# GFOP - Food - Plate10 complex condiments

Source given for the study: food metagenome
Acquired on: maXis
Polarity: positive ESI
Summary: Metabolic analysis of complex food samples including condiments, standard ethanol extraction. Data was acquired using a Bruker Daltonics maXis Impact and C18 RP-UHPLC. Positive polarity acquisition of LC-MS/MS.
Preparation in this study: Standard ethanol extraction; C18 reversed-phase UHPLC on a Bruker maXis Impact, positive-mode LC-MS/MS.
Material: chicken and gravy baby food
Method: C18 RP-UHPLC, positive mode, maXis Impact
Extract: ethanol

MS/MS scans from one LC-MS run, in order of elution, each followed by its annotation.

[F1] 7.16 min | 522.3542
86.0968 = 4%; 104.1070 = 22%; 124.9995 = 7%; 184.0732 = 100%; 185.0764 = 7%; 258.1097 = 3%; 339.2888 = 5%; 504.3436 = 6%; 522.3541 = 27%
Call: Fragments are those of a lysophosphatidylcholine. Mass fits LPC 18:1, C26H52NO7P, as [M+H]+.
Peak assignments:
- 522.3541 C26H53NO7P+ precursor
- 504.3436 C26H51NO6P+
- 339.2888 C21H39O3+
- 184.0732 C5H15NO4P+
- 124.9995 C2H6O4P+
- 104.1070 C5H14NO+

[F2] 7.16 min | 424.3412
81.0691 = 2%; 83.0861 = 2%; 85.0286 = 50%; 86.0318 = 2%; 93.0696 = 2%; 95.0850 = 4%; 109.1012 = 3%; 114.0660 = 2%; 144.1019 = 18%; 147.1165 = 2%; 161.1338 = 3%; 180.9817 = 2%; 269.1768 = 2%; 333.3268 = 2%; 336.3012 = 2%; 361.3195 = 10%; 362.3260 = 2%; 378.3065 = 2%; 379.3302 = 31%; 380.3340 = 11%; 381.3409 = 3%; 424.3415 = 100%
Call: Lipid: CAR 18:2 (C25H45NO4, [M+H]+).
Peak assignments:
- 424.3415 C25H46NO4+ precursor
- 269.1768 C15H25O4+
- 161.1338 C12H17+
- 147.1165 C11H15+
- 144.1019 C7H14NO2+
- 109.1012 C8H13+
- 95.0850 C7H11+
- 85.0286 C4H5O2+
- 83.0861 C6H11+
- 81.0691 C6H9+

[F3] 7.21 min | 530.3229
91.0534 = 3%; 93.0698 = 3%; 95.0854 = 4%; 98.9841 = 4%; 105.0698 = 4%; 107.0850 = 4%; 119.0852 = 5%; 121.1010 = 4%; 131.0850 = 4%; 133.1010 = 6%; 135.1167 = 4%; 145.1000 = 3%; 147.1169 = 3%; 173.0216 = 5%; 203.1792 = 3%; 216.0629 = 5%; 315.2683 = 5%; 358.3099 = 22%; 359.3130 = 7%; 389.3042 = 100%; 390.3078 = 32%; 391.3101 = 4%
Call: Fragments are those of a lysophosphatidylethanolamine. Mass fits LPE 22:4, C27H48NO7P, as [M+H]+. Double-bond position and branching are not determined.
Peak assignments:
- 389.3042 C25H41O3+
- 358.3099 C24H40NO+
- 315.2683 C22H35O+
- 216.0629 C5H15NO6P+
- 173.0216 C3H10O6P+
- 133.1010 C10H13+
- 131.0850 C10H11+
- 119.0852 C9H11+
- 98.9841 H4O4P+

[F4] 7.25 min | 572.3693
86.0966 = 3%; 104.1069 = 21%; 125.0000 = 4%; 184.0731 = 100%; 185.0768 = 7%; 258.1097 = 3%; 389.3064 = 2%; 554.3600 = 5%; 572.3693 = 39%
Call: Lipid: LPC 22:4 (C30H54NO7P, [M+H]+).
Peak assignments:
- 572.3693 C30H55NO7P+ precursor
- 554.3600 C30H53NO6P+
- 184.0731 C5H15NO4P+
- 125.0000 C2H6O4P+
- 104.1069 C5H14NO+

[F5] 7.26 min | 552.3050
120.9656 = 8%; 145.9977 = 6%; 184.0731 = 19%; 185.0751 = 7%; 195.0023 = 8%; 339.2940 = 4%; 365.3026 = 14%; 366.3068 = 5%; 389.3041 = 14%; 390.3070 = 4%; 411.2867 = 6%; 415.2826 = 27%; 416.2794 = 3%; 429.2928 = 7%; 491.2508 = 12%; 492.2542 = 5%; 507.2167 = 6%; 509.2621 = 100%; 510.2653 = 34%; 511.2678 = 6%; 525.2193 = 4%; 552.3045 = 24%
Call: Ion formula C27H48NNaO7P+; adduct and structure open. Likely class: Glycerophospholipids. (p = 0.99).
Peak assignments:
- 552.3045 C27H48NNaO7P+ precursor
- 509.2621 C25H43NaO7P+
- 491.2508 C25H41NaO6P+
- 411.2867 C25H40NaO3+
- 195.0023 C3H9NaO6P+
- 145.9977 C2H6NNaO3P+

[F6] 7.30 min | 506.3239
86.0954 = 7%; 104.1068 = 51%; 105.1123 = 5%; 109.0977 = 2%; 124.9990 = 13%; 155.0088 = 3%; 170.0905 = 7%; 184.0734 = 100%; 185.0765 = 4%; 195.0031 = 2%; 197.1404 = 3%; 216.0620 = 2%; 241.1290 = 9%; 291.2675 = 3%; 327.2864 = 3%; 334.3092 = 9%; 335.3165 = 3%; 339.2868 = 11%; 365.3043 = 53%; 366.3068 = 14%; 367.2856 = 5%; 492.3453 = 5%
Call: Ion formula C25H49NO7P+; adduct and structure open. Likely class: Glycerophospholipids. (p = 0.99).
Peak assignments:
- 367.2856 C22H39O4+
- 365.3043 C23H41O3+
- 339.2868 C21H39O3+
- 334.3092 C22H40NO+
- 184.0734 C5H15NO4P+
- 124.9990 C2H6O4P+
- 104.1068 C5H14NO+
- 86.0954 C5H12N+

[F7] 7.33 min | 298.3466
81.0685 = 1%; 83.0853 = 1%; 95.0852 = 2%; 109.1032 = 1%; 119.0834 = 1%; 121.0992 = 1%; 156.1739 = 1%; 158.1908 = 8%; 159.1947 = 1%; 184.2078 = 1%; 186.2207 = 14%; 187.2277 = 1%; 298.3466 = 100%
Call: Ion formula C20H44N+; adduct and structure open. Likely class: Organonitrogen compounds. (p = 1.00).
Peak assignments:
- 298.3466 C20H44N+ precursor
- 186.2207 C12H28N+
- 158.1908 C10H24N+
- 156.1739 C10H22N+
- 83.0853 C6H11+

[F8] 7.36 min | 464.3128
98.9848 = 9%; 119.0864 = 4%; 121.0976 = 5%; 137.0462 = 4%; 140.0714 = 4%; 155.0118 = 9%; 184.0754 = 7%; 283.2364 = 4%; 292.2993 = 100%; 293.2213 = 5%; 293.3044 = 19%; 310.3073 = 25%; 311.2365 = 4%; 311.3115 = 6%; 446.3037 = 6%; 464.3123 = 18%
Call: Ion C23H47NO6P+, likely [M+H]+ of C23H46NO6P; structure open. Likely class: Glycerophospholipids. (p = 0.97).
Chance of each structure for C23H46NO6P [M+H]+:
- CCCCCC=CCC=CCCCCCCCCNCCOP(=O)(O)OCC(O)CO (in silico): 14%
- not listed: 86%
Peak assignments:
- 464.3123 C23H47NO6P+ precursor
- 446.3037 C23H45NO5P+
- 292.2993 C20H38N+
- 184.0754 C12H10NO+
- 140.0714 C7H10NO2+
- 119.0864 C9H11+
- 98.9848 H4O4P+

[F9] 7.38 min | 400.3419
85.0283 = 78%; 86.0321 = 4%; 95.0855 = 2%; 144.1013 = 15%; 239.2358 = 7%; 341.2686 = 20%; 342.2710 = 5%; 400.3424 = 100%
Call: Ion formula C23H46NO4+; adduct and structure open. Likely class: Fatty Acyls. (p = 1.00).
Peak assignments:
- 400.3424 C23H46NO4+ precursor
- 341.2686 C20H37O4+
- 239.2358 C16H31O+
- 144.1013 C7H14NO2+
- 85.0283 C4H5O2+

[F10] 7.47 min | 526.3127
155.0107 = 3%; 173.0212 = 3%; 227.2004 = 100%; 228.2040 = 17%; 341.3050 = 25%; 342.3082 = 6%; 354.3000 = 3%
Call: Ion formula C24H49NO9P+; adduct and structure open. Likely class: Glycerophospholipids. (p = 0.92).
Peak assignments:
- 341.3050 C21H41O3+
- 227.2004 C14H27O2+

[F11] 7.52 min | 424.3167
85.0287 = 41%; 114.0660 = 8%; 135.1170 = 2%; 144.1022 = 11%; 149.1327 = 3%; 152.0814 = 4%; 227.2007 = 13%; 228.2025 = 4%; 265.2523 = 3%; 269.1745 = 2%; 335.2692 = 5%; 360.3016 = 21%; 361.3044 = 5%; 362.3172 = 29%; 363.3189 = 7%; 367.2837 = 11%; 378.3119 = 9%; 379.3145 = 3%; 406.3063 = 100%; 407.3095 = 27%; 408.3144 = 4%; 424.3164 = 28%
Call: Ion C23H42N3O4+, likely [M+H]+ of C23H41N3O4; structure open. (p = 0.92).
Peak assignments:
- 424.3164 C23H42N3O4+ precursor
- 406.3063 C23H40N3O3+
- 378.3119 C22H40N3O2+
- 367.2837 C22H39O4+
- 362.3172 C22H40N3O+
- 360.3016 C22H38N3O+
- 335.2692 C20H35N2O2+
- 227.2007 C14H27O2+
- 152.0814 C7H10N3O+
- 144.1022 C7H14NO2+
- 114.0660 C4H8N3O+
- 85.0287 C4H5O2+

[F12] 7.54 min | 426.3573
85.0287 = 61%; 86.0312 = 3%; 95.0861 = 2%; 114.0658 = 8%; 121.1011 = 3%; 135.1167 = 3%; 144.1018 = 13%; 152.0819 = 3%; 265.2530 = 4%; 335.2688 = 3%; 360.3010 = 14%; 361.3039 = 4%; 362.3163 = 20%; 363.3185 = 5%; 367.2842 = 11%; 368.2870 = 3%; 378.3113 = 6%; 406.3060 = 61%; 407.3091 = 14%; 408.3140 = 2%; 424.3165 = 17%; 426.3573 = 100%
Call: Lipid: CAR 18:1 (C25H47NO4, [M+H]+).
Peak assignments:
- 426.3573 C25H48NO4+ precursor
- 367.2842 C22H39O4+
- 265.2530 C18H33O+
- 144.1018 C7H14NO2+
- 135.1167 C10H15+
- 121.1011 C9H13+
- 85.0287 C4H5O2+

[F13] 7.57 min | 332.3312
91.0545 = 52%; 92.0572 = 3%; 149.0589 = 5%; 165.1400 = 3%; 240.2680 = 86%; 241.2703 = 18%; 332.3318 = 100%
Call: Benzyl-dimethyl-tetradecylammonium, CCCCCCCCCCCCCC[N+](C)(C)Cc1ccccc1 or a close isomer (C23H42N, [M]+). Likely class: Benzene and substituted derivatives. (p = 0.97).
Chance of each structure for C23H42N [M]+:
- Benzyl-dimethyl-tetradecylammonium, CCCCCCCCCCCCCC[N+](C)(C)Cc1ccccc1: 97%
- not listed: 3%
Peak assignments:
- 332.3318 C23H42N+ precursor
- 240.2680 C16H34N+
- 91.0545 C7H7+

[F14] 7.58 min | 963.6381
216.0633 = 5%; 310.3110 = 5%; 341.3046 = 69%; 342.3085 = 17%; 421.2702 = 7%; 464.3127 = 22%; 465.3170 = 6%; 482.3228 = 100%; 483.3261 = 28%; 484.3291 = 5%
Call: Ion formula C46H97N2O14P2+; adduct and structure open. Likely class: Glycerophospholipids. (p = 0.95).
Peak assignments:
- 341.3046 C21H41O3+
- 310.3110 C20H40NO+
- 216.0633 C5H15NO6P+

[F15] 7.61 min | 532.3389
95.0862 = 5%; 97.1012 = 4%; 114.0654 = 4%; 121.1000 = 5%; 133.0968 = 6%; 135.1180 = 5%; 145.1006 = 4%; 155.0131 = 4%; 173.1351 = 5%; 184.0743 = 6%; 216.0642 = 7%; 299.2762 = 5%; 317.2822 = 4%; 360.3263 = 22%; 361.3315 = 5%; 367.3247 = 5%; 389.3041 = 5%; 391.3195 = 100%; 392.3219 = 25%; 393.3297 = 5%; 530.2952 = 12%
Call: Ion formula C27H51NO7P+; adduct and structure open. Likely class: Glycerophospholipids. (p = 0.99).
Peak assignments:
- 391.3195 C25H43O3+
- 389.3041 C25H41O3+
- 360.3263 C24H42NO+
- 145.1006 C11H13+
- 135.1180 C10H15+
- 121.1000 C9H13+
- 95.0862 C7H11+

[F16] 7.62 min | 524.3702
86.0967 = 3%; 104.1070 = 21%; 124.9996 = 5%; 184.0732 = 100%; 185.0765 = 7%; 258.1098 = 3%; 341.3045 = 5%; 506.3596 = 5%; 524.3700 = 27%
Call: Lipid: LPC 18:0 (C26H54NO7P, [M+H]+).
Peak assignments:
- 524.3700 C26H55NO7P+ precursor
- 506.3596 C26H53NO6P+
- 341.3045 C21H41O3+
- 184.0732 C5H15NO4P+
- 124.9996 C2H6O4P+
- 104.1070 C5H14NO+

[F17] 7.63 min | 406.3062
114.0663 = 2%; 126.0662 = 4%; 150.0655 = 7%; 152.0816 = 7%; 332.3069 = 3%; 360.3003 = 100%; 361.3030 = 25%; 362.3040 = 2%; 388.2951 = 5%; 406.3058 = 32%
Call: Ion formula C23H40N3O3+; adduct and structure open. (p = 0.99).
Peak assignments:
- 406.3058 C23H40N3O3+ precursor
- 388.2951 C23H38N3O2+
- 360.3003 C22H38N3O+
- 152.0816 C7H10N3O+
- 150.0655 C7H8N3O+
- 126.0662 C5H8N3O+

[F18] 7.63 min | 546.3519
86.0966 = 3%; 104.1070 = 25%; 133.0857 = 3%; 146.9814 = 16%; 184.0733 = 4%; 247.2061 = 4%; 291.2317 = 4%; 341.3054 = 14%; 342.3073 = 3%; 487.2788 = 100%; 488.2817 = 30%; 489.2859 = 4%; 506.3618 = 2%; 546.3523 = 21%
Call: [M+Na]+ of LPC 18:0, C26H54NO7P; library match, given at the level the spectrum supports. Belongs to lysophosphatidylcholine.
Peak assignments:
- 546.3523 C26H54NNaO7P+ precursor
- 487.2788 C23H45NaO7P+
- 341.3054 C21H41O3+
- 146.9814 C2H5NaO4P+
- 104.1070 C5H14NO+
- 86.0966 C5H12N+

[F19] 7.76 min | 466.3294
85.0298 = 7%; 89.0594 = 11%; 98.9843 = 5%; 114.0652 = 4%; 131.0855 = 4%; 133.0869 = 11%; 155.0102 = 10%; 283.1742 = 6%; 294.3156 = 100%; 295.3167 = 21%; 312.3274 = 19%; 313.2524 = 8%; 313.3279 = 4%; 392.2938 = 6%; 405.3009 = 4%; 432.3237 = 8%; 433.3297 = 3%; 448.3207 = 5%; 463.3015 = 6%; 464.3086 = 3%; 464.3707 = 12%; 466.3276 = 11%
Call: Ion C23H49NO6P+, likely [M+H]+ of C23H48NO6P; structure open. Likely class: Glycerophospholipids. (p = 0.93).
Chance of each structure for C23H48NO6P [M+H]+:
- CCCCCCCCC=CCCCCCCCCNCCOP(=O)(O)OCC(O)CO (in silico): 9%
- not listed: 91%
Peak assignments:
- 466.3276 C23H49NO6P+ precursor
- 448.3207 C23H47NO5P+
- 392.2938 C20H43NO4P+
- 313.2524 C22H33O+
- 312.3274 C20H42NO+
- 294.3156 C20H40N+
- 155.0102 C3H8O5P+
- 98.9843 H4O4P+
- 85.0298 C4H5O2+

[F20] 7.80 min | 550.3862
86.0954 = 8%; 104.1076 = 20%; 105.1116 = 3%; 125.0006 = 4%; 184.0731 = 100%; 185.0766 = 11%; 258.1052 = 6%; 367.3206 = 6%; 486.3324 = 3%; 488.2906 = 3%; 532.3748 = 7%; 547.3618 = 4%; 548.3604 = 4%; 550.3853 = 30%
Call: LPC 20:1, C28H56NO7P, [M+H]+; lysophosphatidylcholine by its class-specific fragments.
Peak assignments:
- 550.3853 C28H57NO7P+ precursor
- 532.3748 C28H55NO6P+
- 367.3206 C23H43O3+
- 184.0731 C5H15NO4P+
- 104.1076 C5H14NO+
- 86.0954 C5H12N+

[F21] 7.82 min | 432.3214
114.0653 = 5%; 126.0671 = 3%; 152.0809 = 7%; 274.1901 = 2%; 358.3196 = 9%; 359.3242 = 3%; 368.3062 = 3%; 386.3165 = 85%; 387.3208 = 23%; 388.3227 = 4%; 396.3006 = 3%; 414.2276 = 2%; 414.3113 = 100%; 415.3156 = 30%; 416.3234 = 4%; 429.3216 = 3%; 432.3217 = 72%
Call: Tentative composition C25H42N3O3+. (p = 0.77).
Peak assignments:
- 432.3217 C25H42N3O3+ precursor
- 414.3113 C25H40N3O2+
- 386.3165 C24H40N3O+
- 152.0809 C7H10N3O+
- 114.0653 C4H8N3O+

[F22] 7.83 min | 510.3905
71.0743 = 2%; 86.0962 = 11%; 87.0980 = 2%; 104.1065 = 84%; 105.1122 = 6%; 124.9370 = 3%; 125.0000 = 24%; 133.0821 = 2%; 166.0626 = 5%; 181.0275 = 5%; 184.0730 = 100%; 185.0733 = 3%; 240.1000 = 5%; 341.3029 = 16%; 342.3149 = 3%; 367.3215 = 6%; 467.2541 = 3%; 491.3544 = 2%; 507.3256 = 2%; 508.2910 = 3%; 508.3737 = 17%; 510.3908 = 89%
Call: Tentative: LPC O-18:0 (C26H56NO6P, [M+H]+). Class: ether lysophosphatidylcholine.
Peak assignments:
- 510.3908 C26H57NO6P+ precursor
- 184.0730 C5H15NO4P+
- 125.0000 C2H6O4P+
- 104.1065 C5H14NO+
- 86.0962 C5H12N+

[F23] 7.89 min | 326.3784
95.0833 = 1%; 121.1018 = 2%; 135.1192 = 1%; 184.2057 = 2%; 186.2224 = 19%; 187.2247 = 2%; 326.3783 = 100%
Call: Didecyl-dimethylammonium, CCCCCCCCCC[N+](C)(C)CCCCCCCCCC or a close isomer (C22H48N, [M]+). Likely class: Organonitrogen compounds. (p = 0.95).
Chance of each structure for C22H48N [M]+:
- Didecyl-dimethylammonium, CCCCCCCCCC[N+](C)(C)CCCCCCCCCC: 95%
- not listed: 5%
Peak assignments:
- 326.3783 C22H48N+ precursor
- 186.2224 C12H28N+
- 184.2057 C12H26N+

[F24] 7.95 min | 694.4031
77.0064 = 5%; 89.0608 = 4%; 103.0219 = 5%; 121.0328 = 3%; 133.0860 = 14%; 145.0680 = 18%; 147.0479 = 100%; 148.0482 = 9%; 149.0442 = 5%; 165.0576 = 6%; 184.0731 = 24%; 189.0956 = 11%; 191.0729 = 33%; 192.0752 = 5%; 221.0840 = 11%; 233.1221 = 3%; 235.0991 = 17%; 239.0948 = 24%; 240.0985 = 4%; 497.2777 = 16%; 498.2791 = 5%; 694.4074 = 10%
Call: Unknown.

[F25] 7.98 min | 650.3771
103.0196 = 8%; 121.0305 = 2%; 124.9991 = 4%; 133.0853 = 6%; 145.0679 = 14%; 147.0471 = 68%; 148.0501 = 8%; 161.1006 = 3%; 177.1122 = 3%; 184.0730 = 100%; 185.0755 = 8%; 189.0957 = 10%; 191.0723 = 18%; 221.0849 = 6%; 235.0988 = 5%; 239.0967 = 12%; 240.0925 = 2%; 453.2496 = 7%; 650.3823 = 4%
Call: Formula only (level 4): ion C35H57NO8P+; adduct uncertain.
Peak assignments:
- 650.3823 C35H57NO8P+ precursor
- 184.0730 C5H15NO4P+
